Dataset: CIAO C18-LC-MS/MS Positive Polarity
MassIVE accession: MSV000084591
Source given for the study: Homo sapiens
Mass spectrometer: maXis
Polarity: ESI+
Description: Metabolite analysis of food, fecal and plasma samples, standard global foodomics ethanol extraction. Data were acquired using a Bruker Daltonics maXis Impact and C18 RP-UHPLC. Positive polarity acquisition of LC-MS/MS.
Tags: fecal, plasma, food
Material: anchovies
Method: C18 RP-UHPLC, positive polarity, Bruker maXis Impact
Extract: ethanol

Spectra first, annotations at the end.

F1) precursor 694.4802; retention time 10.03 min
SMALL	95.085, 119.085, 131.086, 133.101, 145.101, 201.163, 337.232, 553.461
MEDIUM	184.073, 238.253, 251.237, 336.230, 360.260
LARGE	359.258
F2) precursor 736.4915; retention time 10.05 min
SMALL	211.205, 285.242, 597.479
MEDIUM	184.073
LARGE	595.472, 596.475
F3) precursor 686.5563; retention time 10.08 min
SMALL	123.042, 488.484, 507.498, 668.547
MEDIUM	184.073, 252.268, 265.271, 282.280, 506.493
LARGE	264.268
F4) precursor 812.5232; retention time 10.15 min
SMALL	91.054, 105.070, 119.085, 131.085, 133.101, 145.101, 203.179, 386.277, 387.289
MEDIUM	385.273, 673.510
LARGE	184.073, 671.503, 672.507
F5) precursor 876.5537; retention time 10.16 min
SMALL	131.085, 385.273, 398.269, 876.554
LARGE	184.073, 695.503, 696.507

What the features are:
F1 (694.4802): Ion formula C39H69NO7P+; adduct and structure open.
Peak assignments: m/z 95.085 C7H11+; m/z 119.085 C9H11+; m/z 131.086 C10H11+; m/z 133.101 C10H13+; m/z 145.101 C11H13+; m/z 201.163 C15H21+; m/z 238.253 C16H32N+; m/z 251.237 C17H31O+; m/z 336.230 C16H35NO4P+; m/z 359.258 C23H35O3+; m/z 553.461 C37H61O3+ (C2H8NO4P lost)
F2 (736.4915): Ion formula C41H71NO8P+; adduct and structure open.
Peak assignments: m/z 211.205 C14H27O+; m/z 285.242 C17H33O3+; m/z 595.472 C39H63O4+ (C2H8NO4P lost)
F3 (686.5563): Head-group and chain ions give hexosylceramide: HexCer 18:1;O2/15:0, C39H75NO8, [M+H]+.
Peak assignments: m/z 252.268 C17H34N+; m/z 264.268 C18H34N+; m/z 506.493 C33H64NO2+ (C6H12O6 lost)
F4 (812.5232): Ion formula C47H75NO8P+; adduct and structure open.
Peak assignments: m/z 91.054 C7H7+; m/z 105.070 C8H9+; m/z 119.085 C9H11+; m/z 131.085 C10H11+; m/z 133.101 C10H13+; m/z 145.101 C11H13+; m/z 203.179 C15H23+; m/z 385.273 C25H37O3+; m/z 387.289 C25H39O3+; m/z 671.503 C45H67O4+ (C2H8NO4P lost)
F5 (876.5537): No annotation.
